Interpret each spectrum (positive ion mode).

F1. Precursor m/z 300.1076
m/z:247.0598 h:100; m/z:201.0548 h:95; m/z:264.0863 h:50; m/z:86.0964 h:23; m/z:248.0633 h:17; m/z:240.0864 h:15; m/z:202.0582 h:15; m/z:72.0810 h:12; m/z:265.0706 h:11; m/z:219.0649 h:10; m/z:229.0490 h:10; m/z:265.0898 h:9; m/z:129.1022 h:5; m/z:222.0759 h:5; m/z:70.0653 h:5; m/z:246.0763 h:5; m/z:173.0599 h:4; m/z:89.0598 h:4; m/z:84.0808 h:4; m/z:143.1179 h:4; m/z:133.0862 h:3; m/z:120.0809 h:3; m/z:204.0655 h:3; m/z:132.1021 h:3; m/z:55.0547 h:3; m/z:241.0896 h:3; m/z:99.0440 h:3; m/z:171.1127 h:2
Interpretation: Composition C13H18NO7+; not identified further. Confidence 0.96. tR 134 s.
Peak formulas, by exact mass: 70.0653 C4H8N+; 72.0810 C4H10N+; 86.0964 C5H12N+; 89.0598 C4H9O2+; 173.0599 C11H9O2+; 201.0548 C12H9O3+ (loss of CH9NO4); 219.0649 C12H11O4+ (loss of CH7NO3); 222.0759 C11H12NO4+ (loss of C2H6O3); 229.0490 C13H9O4+ (loss of H9NO3); 240.0864 C11H14NO5+ (loss of C2H4O2); 246.0763 C13H12NO4+ (loss of 3 H2O); 247.0598 C13H11O5+ (loss of 2 H2O + NH3); 264.0863 C13H14NO5+ (loss of 2 H2O); 265.0706 C13H13O6+ (loss of H2O + NH3)

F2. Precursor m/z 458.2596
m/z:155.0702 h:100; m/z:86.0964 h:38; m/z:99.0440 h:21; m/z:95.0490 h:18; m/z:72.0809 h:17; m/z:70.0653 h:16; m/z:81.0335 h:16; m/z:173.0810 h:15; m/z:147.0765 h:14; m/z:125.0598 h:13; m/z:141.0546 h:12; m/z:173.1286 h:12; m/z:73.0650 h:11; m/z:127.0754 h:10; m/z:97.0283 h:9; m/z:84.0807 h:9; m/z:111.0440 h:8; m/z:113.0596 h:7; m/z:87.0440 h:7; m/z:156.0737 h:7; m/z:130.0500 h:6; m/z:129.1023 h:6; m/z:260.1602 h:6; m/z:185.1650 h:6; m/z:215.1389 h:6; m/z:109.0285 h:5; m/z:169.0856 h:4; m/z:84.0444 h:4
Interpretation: Composition C19H40NO11+; not identified further. Class: Organooxygen compounds. Confidence 0.97. tR 134 s.
Peak formulas, by exact mass: 73.0650 C4H9O+; 81.0335 C5H5O+; 87.0440 C4H7O2+; 95.0490 C6H7O+; 97.0283 C5H5O2+; 99.0440 C5H7O2+; 109.0285 C6H5O2+; 111.0440 C6H7O2+; 113.0596 C6H9O2+; 125.0598 C7H9O2+; 127.0754 C7H11O2+; 141.0546 C7H9O3+; 155.0702 C8H11O3+; 169.0856 C9H13O3+; 173.0810 C8H13O4+

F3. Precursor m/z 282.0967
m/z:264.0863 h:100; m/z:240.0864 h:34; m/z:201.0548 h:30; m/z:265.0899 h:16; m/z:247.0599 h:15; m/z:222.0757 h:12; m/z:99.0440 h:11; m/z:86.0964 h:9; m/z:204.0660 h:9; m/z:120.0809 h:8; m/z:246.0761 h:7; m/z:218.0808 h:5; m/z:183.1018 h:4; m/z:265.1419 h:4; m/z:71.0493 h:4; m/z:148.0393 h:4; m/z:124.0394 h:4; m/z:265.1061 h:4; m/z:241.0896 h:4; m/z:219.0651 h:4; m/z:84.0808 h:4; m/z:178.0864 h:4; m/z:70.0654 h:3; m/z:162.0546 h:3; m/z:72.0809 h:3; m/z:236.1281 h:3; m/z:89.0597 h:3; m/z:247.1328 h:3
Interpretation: C13H16NO6+; most likely C13H15NO6 as [M+H]+. No structure assigned. Confidence 0.84. tR 135 s.
Peak formulas, by exact mass: 71.0493 C4H7O+; 86.0964 C5H12N+; 99.0440 C5H7O2+; 120.0809 C8H10N+; 124.0394 C6H6NO2+; 148.0393 C8H6NO2+; 183.1018 C10H15O3+ (loss of C3HNO3); 201.0548 C12H9O3+ (loss of CH7NO3); 204.0660 C11H10NO3+ (loss of C2H6O3); 218.0808 C12H12NO3+ (loss of CH2O2 + H2O); 222.0757 C11H12NO4+ (loss of C2H4O2); 240.0864 C11H14NO5+ (loss of C2H2O); 246.0761 C13H12NO4+ (loss of 2 H2O); 247.0599 C13H11O5+ (loss of H2O + NH3); 264.0863 C13H14NO5+ (loss of H2O)

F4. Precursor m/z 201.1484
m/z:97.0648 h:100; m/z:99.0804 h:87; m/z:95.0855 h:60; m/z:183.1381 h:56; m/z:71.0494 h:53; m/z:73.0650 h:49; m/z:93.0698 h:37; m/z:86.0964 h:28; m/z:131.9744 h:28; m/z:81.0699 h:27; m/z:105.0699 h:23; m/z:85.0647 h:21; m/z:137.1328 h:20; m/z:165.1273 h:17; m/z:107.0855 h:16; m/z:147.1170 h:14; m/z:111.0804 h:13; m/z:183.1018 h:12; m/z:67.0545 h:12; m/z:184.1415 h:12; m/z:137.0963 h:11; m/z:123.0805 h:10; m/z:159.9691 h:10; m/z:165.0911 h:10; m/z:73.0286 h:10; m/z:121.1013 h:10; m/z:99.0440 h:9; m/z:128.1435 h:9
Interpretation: Formula only (level 4): ion C11H21O3+; adduct uncertain. tR 135 s.
Peak formulas, by exact mass: 67.0545 C5H7+; 71.0494 C4H7O+; 73.0286 C3H5O2+; 73.0650 C4H9O+; 81.0699 C6H9+; 85.0647 C5H9O+; 93.0698 C7H9+; 95.0855 C7H11+; 97.0648 C6H9O+; 99.0440 C5H7O2+; 99.0804 C6H11O+; 105.0699 C8H9+ (loss of C3H12O3); 107.0855 C8H11+ (loss of C3H10O3); 111.0804 C7H11O+ (loss of C4H10O2); 121.1013 C9H13+ (loss of C2H8O3); 123.0805 C8H11O+ (loss of C3H10O2); 137.0963 C9H13O+ (loss of C2H8O2); 137.1328 C10H17+ (loss of CH2O2 + H2O); 147.1170 C11H15+ (loss of 3 H2O); 165.1273 C11H17O+ (loss of 2 H2O); 183.1381 C11H19O2+ (loss of H2O)

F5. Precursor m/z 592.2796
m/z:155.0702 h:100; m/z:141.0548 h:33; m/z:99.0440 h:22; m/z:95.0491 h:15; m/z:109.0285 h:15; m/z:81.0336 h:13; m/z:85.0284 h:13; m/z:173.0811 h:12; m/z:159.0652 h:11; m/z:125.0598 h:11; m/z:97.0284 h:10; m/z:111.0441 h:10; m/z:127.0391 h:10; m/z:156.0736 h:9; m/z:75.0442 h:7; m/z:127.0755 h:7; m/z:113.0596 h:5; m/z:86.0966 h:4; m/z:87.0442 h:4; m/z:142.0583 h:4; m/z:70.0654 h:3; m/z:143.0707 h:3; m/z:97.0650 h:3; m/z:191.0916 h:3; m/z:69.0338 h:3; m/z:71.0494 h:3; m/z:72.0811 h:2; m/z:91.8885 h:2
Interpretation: C23H46NO16+; most likely C23H42O16 as [M+NH4]+. No structure assigned. Class: Organooxygen compounds. Confidence 0.96. tR 135 s.
Peak formulas, by exact mass: 75.0442 C3H7O2+; 81.0336 C5H5O+; 85.0284 C4H5O2+; 95.0491 C6H7O+; 97.0284 C5H5O2+; 99.0440 C5H7O2+; 109.0285 C6H5O2+; 111.0441 C6H7O2+; 113.0596 C6H9O2+; 125.0598 C7H9O2+; 127.0391 C6H7O3+; 127.0755 C7H11O2+; 141.0548 C7H9O3+; 155.0702 C8H11O3+; 159.0652 C7H11O4+; 173.0811 C8H13O4+

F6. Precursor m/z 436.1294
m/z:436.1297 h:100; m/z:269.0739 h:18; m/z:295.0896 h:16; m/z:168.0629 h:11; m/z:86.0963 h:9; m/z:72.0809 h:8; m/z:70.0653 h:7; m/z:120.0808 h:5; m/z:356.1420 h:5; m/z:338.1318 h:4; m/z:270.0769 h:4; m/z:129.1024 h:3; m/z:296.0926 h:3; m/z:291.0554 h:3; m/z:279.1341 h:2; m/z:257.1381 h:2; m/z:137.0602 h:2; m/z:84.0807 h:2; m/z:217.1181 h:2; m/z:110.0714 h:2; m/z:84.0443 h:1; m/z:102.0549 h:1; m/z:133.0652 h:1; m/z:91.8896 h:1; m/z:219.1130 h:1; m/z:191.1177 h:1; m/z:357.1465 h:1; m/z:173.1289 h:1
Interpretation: C21H23N3NaO4S+; most likely C21H23N3O4S as [M+Na]+. No structure assigned. Class: Benzothiazepines. This ion alone may not settle the call. Confidence 0.91. tR 136 s.
Peak formulas, by exact mass: 70.0653 C4H8N+; 72.0809 C4H10N+; 84.0443 C4H6NO+; 84.0807 C5H10N+; 86.0963 C5H12N+; 102.0549 C4H8NO2+; 110.0714 C5H8N3+; 120.0808 C8H10N+; 129.1024 C6H13N2O+; 133.0652 C9H9O+; 137.0602 C8H9O2+; 168.0629 C6H11NNaO3+; 173.1289 C8H17N2O2+; 191.1177 C11H15N2O+; 217.1181 C9H17N2O4+; 219.1130 C12H15N2O2+; 269.0739 C15H13N2OS+; 279.1341 C14H19N2O4+; 291.0554 C15H12N2NaOS+; 295.0896 C17H15N2OS+; 338.1318 C19H20N3OS+ (loss of C2H3NaO3); 356.1420 C19H22N3O2S+ (loss of C2HNaO2); 436.1297 C21H23N3NaO4S+ precursor

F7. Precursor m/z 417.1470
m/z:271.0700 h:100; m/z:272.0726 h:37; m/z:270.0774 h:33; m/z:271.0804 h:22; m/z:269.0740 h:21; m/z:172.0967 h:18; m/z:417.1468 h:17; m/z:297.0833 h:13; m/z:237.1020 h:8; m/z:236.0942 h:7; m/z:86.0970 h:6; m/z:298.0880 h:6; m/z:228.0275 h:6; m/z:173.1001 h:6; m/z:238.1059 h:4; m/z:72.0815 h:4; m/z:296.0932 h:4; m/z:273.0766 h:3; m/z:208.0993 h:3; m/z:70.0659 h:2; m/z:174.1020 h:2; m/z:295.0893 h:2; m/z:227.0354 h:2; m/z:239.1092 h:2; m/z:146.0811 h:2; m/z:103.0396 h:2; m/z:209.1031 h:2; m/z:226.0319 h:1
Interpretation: Unassigned. tR 136 s.

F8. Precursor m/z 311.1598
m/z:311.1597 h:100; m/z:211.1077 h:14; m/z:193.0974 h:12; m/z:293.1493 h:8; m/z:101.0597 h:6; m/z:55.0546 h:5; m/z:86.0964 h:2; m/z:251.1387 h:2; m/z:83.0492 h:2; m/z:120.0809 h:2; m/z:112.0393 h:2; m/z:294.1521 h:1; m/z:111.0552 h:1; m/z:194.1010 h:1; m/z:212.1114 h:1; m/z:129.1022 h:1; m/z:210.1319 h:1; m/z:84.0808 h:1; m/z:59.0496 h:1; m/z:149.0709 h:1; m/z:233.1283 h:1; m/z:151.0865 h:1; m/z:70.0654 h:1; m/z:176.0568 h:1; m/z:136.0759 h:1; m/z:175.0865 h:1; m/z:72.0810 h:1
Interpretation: Tentative composition C15H23N2O5+. Confidence 0.68. tR 137 s.
Peak formulas, by exact mass: 55.0546 C4H7+; 59.0496 C3H7O+; 70.0654 C4H8N+; 72.0810 C4H10N+; 83.0492 C5H7O+; 84.0808 C5H10N+; 86.0964 C5H12N+; 101.0597 C5H9O2+; 111.0552 C5H7N2O+; 112.0393 C5H6NO2+; 120.0809 C8H10N+; 129.1022 C6H13N2O+; 136.0759 C8H10NO+; 149.0709 C8H9N2O+; 151.0865 C8H11N2O+; 175.0865 C10H11N2O+; 193.0974 C10H13N2O2+; 211.1077 C10H15N2O3+; 233.1283 C13H17N2O2+ (loss of C2H6O3); 251.1387 C13H19N2O3+ (loss of C2H4O2); 293.1493 C15H21N2O4+ (loss of H2O); 311.1597 C15H23N2O5+ precursor
Chance of each structure for C15H22N2O5 [M+H]+: 5-[[3-(4-carboxybutoxy)-2-pyridinyl]amino]pentanoic acid, O=C(O)CCCCNc1ncccc1OCCCCC(=O)O 31%; O=C(O)CCCCN(CCCCC(=O)O)c1ncccc1O (in silico) 3%; none of these 66%

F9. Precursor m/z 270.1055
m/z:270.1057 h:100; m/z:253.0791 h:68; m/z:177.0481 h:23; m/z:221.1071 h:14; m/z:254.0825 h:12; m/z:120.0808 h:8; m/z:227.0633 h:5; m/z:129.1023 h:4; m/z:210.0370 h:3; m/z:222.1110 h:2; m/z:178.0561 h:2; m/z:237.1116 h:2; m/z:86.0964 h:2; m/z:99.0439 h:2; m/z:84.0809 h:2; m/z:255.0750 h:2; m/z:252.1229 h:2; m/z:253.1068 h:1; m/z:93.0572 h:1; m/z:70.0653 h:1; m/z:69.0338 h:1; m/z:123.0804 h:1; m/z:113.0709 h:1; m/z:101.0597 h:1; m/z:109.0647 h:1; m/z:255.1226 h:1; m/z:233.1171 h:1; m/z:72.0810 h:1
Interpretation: Composition C15H16N3S+; not identified further. Confidence 0.95. tR 137 s.
Peak formulas, by exact mass: 120.0808 C8H10N+; 177.0481 C9H9N2S+ (loss of C6H7N); 210.0370 C13H8NS+ (loss of C2H8N2); 221.1071 C15H13N2+ (loss of H3NS); 227.0633 C13H11N2S+ (loss of C2H5N); 253.0791 C15H13N2S+ (loss of NH3); 270.1057 C15H16N3S+ precursor

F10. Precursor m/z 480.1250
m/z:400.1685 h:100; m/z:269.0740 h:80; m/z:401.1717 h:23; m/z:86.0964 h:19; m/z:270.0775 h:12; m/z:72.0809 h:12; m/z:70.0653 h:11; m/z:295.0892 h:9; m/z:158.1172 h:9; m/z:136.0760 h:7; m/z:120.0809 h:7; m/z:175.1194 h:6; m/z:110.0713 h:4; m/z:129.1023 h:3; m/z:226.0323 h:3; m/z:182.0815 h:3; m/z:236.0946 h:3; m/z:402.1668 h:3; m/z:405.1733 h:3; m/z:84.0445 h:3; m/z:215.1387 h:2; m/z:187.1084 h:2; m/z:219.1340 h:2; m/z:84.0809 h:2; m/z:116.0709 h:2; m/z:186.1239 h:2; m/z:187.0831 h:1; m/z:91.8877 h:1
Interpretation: C21H26N3O6S2+; most likely C21H25N3O6S2 as [M+H]+. No structure assigned. Class: Benzothiazepines. Confidence 0.94. tR 139 s.
Peak formulas, by exact mass: 70.0653 C4H8N+; 72.0809 C4H10N+; 86.0964 C5H12N+; 120.0809 C8H10N+; 136.0760 C8H10NO+; 158.1172 C8H16NO2+; 269.0740 C15H13N2OS+; 295.0892 C17H15N2OS+; 400.1685 C21H26N3O3S+ (loss of SO3)
Chance of each structure for C21H25N3O6S2 [M+H]+: O=S(=O)(O)Oc1ccc2c(c1)Sc1ccccc1C(N1CCN(CCOCCO)CC1)=N2 (in silico) 20%; none of these 80%

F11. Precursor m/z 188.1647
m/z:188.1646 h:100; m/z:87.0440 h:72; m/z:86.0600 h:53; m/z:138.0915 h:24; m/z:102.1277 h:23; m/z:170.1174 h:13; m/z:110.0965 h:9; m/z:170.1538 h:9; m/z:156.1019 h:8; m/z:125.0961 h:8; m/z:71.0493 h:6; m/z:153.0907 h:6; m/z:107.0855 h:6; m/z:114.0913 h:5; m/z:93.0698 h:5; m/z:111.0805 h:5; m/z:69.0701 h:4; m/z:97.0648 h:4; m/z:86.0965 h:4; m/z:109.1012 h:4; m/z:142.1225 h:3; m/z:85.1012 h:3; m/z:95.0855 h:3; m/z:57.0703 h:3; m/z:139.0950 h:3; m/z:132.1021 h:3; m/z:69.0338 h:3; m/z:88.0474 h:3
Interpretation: C10H22NO2+; most likely C10H21NO2 as [M+H]+. No structure assigned. Confidence 0.98. tR 139 s.
Peak formulas, by exact mass: 69.0701 C5H9+; 71.0493 C4H7O+; 85.1012 C6H13+; 86.0600 C4H8NO+; 86.0965 C5H12N+; 87.0440 C4H7O2+; 93.0698 C7H9+ (loss of C3H13NO2); 95.0855 C7H11+ (loss of C3H11NO2); 97.0648 C6H9O+ (loss of C4H13NO); 102.1277 C6H16N+ (loss of C4H6O2); 107.0855 C8H11+ (loss of C2H11NO2); 109.1012 C8H13+ (loss of C2H9NO2); 110.0965 C7H12N+ (loss of C3H10O2); 111.0805 C7H11O+ (loss of C3H11NO); 114.0913 C6H12NO+ (loss of C4H10O); 125.0961 C8H13O+ (loss of C2H9NO); 142.1225 C8H16NO+ (loss of C2H6O); 170.1538 C10H20NO+ (loss of H2O); 188.1646 C10H22NO2+ precursor
Chance of each structure for C10H21NO2 [M+H]+: 4-(hexylamino)butanoic acid, CCCCCCNCCCC(=O)O 15%; none of these 85%

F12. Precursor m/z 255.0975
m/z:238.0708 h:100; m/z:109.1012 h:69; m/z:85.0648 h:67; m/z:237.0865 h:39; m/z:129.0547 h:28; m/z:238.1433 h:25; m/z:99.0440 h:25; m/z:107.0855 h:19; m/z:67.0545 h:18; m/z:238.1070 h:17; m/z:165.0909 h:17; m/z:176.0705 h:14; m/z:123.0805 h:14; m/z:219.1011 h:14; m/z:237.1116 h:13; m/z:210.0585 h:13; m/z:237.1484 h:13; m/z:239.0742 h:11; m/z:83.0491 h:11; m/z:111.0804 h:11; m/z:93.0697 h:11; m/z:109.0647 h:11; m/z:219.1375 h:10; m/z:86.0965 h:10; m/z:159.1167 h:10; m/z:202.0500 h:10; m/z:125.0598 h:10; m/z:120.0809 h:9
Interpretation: Composition C11H15N2O5+; not identified further. Confidence 0.96. tR 139 s.
Peak formulas, by exact mass: 67.0545 C5H7+; 83.0491 C5H7O+; 85.0648 C5H9O+; 86.0965 C5H12N+; 93.0697 C7H9+; 99.0440 C5H7O2+; 107.0855 C8H11+; 109.0647 C7H9O+; 109.1012 C8H13+; 111.0804 C7H11O+; 120.0809 C8H10N+; 123.0805 C8H11O+; 125.0598 C7H9O2+; 129.0547 C6H9O3+; 165.0909 C10H13O2+ (loss of CH2N2O3); 176.0705 C10H10NO2+ (loss of CH5NO3); 202.0500 C11H8NO3+ (loss of 2 H2O + NH3); 237.0865 C11H13N2O4+ (loss of H2O); 238.0708 C11H12NO5+ (loss of NH3)

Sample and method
Source: Homo sapiens
Acquired on: Q Exactive
Material: stool
Clinical group: schizophrenia
Method: positive mode, Q Exactive
Study: Schizophrenia and aging study
Tags: Metabolomics, Stool, LC/MS
Repository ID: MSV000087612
